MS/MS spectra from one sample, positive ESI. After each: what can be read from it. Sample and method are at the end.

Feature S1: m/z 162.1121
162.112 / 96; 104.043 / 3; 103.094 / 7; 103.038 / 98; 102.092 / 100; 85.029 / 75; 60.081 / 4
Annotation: The ion is C7H16NO3+. Elutes at 0.2 min.

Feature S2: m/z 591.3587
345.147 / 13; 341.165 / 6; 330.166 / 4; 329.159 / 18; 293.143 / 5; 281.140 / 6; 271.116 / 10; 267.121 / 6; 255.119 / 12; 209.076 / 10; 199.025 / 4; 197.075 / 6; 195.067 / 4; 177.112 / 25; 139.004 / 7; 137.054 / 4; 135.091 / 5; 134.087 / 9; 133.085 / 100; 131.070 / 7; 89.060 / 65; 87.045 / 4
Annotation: The ion is C26H55O14+. Another ion of the same compound would help confirm this. Elutes at 3.9 min.

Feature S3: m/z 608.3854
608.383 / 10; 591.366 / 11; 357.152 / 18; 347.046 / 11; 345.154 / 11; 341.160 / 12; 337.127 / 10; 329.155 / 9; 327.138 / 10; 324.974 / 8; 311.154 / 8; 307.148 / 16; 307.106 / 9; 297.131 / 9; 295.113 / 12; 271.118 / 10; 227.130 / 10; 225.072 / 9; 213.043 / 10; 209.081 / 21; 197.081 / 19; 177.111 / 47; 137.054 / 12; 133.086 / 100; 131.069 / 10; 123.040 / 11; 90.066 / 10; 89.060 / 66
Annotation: [M+NH4]+ of C26H54O14: HO-PEG13-OH, OCCOCCOCCOCCOCCOCCOCCOCCOCCOCCOCCOCCOCCO. Class: Organooxygen compounds. Elutes at 3.9 min.
Chance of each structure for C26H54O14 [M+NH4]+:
  0.98 HO-PEG13-OH, OCCOCCOCCOCCOCCOCCOCCOCCOCCOCCOCCOCCOCCO
  0.02 none of these

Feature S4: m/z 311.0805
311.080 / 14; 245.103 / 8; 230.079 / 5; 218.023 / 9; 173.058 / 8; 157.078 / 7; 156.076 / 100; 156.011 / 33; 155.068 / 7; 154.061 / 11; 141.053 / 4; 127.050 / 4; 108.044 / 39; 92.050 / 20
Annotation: Peaks explained: 156.076 C6H10N3O2+, 156.011 C6H6NO2S+, 108.044 C6H6NO+. The ion is C12H15N4O4S+. Class: Benzene and substituted derivatives. Elutes at 4.4 min.

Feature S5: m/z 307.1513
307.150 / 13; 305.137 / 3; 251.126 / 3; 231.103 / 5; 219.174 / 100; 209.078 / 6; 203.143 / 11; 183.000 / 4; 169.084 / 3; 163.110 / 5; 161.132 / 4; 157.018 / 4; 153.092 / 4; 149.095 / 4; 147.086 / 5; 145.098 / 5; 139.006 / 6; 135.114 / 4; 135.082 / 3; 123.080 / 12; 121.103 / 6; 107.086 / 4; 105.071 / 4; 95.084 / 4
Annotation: The ion is C15H24NaO5+. Elutes at 5.1 min.

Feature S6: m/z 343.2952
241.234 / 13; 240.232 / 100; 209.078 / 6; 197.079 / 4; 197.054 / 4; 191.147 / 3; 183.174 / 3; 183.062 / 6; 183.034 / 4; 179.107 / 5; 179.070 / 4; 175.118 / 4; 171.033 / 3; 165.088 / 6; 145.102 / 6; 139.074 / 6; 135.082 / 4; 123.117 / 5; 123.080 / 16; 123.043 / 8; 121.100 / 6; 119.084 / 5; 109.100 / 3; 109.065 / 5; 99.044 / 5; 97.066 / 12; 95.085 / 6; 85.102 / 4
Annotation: The ion is C19H39N2O3+. Class: Carboxylic acids and derivatives. Elutes at 5.7 min.

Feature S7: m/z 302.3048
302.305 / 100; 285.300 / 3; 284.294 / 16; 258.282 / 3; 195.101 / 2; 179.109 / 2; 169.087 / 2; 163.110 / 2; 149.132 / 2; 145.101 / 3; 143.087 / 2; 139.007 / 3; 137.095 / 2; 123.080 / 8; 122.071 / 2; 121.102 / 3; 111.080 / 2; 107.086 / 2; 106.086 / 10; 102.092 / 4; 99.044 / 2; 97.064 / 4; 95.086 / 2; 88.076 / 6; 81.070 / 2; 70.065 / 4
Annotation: The ion is C18H40NO2+. Class: Fatty Acyls. Elutes at 6.5 min.

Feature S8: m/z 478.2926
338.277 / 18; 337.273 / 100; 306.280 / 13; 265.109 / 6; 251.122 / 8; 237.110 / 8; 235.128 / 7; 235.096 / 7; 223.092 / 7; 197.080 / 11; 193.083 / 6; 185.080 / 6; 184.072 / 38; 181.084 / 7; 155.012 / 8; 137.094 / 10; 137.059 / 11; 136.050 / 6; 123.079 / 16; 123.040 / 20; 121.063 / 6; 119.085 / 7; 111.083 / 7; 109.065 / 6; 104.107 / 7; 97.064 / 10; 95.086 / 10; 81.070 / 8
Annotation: The ion is C23H45NO7P+. Class: Glycerophospholipids. Elutes at 6.8 min.

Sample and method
Species named by the depositors: Homo sapiens
Mass spectrometer: maXis
This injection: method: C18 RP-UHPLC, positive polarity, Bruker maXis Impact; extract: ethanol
Dataset: CIAO C18-LC-MS/MS Positive Polarity
